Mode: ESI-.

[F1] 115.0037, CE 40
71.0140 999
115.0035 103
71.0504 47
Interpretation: Likely formula C4H4O4 ([M-H]-, ion C4H3O4-). Elutes at 4.8 min.
Chance of each structure for C4H4O4 [M-H]-: Fumaric acid, O=C(O)C=CC(=O)O, p=8%; 3-hydroxy-4-oxobut-2-enoic acid, O=CC(O)=CC(=O)O, p=4%; something else, p=88%

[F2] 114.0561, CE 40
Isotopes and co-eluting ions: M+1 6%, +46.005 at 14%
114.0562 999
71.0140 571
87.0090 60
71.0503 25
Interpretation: Peaks explained: 71.0503 C4H7O-, 71.0140 C3H3O2-. Likely formula C5H9NO2 ([M-H]-, ion C5H8NO2-). Elutes at 4.9 min.
Chance of each structure for C5H9NO2 [M-H]-: 3-aminocyclobutane-1-carboxylic acid, NC1CC(C(=O)O)C1, p=12%; 4-methylazetidine-2-carboxylic acid, CC1CC(C(=O)O)N1, p=5%; 1-methylazetidine-2-carboxylic acid, CN1CCC1C(=O)O, p=4%; 2-aminocyclobutane-1-carboxylic acid, NC1CCC1C(=O)O, p=4%; something else, p=75%

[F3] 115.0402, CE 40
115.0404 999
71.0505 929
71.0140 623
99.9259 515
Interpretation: Assigned ions: 71.0505 C4H7O-, 71.0140 C3H3O2-. Likely formula C5H8O3 ([M-H]-, ion C5H7O3-). Elutes at 4.7 min.
Chance of each structure for C5H8O3 [M-H]-: Levulinic acid, CC(=O)CCC(=O)O, p=16%; 5-oxopentanoate, O=CCCCC(=O)O, p=15%; something else, p=69%

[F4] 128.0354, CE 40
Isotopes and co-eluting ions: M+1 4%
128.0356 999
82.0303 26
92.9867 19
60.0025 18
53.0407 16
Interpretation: Assigned ions: 82.0303 C4H4NO-, 53.0407 C4H5-. Composition C5H6NO3-; not identified further. Elutes at 4.6 min.

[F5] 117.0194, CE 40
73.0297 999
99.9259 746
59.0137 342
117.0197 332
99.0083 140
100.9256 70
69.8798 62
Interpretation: Peaks explained: 99.0083 C4H3O3-, 73.0297 C3H5O2-, 59.0137 C2H3O2-. Composition C4H5O4-; not identified further. Elutes at 4.9 min.

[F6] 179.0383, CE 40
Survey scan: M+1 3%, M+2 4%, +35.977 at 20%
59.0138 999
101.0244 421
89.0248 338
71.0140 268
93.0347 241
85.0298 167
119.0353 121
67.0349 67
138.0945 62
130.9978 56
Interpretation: Fragment formulas: 101.0244 C4H5O3-, 89.0248 C3H5O3-, 71.0140 C3H3O2-, 59.0138 C2H3O2-. Likely formula C6H12O4S ([M-H]-, ion C6H11O4S-). Elutes at 4.7 min.
Chance of each structure for C6H12O4S [M-H]-: S5-methyl-5-thio-ribose, CSCC1OC(O)C(O)C1O, p=22%; 2-(hydroxymethyl)-5-methylsulfanyloxolane-3,4-diol, CSC1OC(CO)C(O)C1O, p=12%; 2-(hydroxymethyl)-5-sulfanyloxane-3,4-diol, OCC1OCC(S)C(O)C1O, p=3%; 2-(sulfanylmethyl)oxane-3,4,5-triol, OC1COC(CS)C(O)C1O (in silico), p=3%; something else, p=60%

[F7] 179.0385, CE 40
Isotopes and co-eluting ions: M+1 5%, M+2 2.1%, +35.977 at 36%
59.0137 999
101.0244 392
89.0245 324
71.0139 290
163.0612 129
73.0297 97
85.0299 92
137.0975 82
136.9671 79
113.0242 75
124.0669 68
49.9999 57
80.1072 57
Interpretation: Fragment formulas: 101.0244 C4H5O3-, 89.0245 C3H5O3-, 85.0299 C4H5O2-, 73.0297 C3H5O2-, 71.0139 C3H3O2-, 59.0137 C2H3O2-. Likely formula C6H12O4S ([M-H]-, ion C6H11O4S-). Likely class: Organooxygen compounds. Elutes at 5.1 min.
Chance of each structure for C6H12O4S [M-H]-: S5-methyl-5-thio-ribose, CSCC1OC(O)C(O)C1O, p=22%; 2-(hydroxymethyl)-5-methylsulfanyloxolane-3,4-diol, CSC1OC(CO)C(O)C1O, p=12%; 2-(hydroxymethyl)-5-sulfanyloxane-3,4-diol, OCC1OCC(S)C(O)C1O, p=3%; 2-(sulfanylmethyl)oxane-3,4,5-triol, OC1COC(CS)C(O)C1O (in silico), p=3%; something else, p=60%

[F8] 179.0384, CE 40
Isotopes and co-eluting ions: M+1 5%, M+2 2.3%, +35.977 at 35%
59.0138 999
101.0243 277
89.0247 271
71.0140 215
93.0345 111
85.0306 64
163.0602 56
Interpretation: Peaks explained: 101.0243 C4H5O3-, 89.0247 C3H5O3-, 59.0138 C2H3O2-. Likely formula C6H12O4S ([M-H]-, ion C6H11O4S-). Likely class: Organooxygen compounds. Elutes at 4.9 min.
Chance of each structure for C6H12O4S [M-H]-: S5-methyl-5-thio-ribose, CSCC1OC(O)C(O)C1O, p=22%; 2-(hydroxymethyl)-5-methylsulfanyloxolane-3,4-diol, CSC1OC(CO)C(O)C1O, p=12%; 2-(hydroxymethyl)-5-sulfanyloxane-3,4-diol, OCC1OCC(S)C(O)C1O, p=3%; 2-(sulfanylmethyl)oxane-3,4,5-triol, OC1COC(CS)C(O)C1O (in silico), p=3%; something else, p=60%

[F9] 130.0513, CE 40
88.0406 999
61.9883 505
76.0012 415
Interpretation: Composition C5H8NO3-; not identified further. Elutes at 4.7 min.

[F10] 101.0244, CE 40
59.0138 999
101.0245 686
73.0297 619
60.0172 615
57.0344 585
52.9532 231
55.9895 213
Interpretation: Main product ions: 73.0297 C3H5O2-, 59.0138 C2H3O2-, 57.0344 C3H5O-. Composition C4H5O3-; not identified further. Elutes at 4.9 min.

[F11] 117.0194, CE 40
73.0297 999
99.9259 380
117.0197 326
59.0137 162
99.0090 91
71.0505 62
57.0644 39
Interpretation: Assigned ions: 99.0090 C4H3O3-, 73.0297 C3H5O2-, 59.0137 C2H3O2-. Composition C4H5O4-; not identified further. Elutes at 4.7 min.

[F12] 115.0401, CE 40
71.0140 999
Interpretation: Likely formula C5H8O3 ([M-H]-, ion C5H7O3-). Elutes at 5.1 min.
Chance of each structure for C5H8O3 [M-H]-: 3-ethenoxypropanoic acid, C=COCCC(=O)O, p=6%; 3-hydroxycyclobutane-1-carboxylic acid, O=C(O)C1CC(O)C1, p=5%; 4-methyloxetane-2-carboxylic acid, CC1CC(C(=O)O)O1, p=4%; 3-hydroxy-2-methylidenebutanoic acid, C=C(C(=O)O)C(C)O, p=3%; something else, p=82%

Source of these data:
Organism: Mus musculus
Mass spectrometer: Thermo Q Exactive Plus Orbitrap
This injection: material: bone marrow-derived macrophages; treatment: untreated; genotype: ApoE knockout; chromatography: HILIC; XBridge Amide (100 x 4.6mm, 3.5um)
Data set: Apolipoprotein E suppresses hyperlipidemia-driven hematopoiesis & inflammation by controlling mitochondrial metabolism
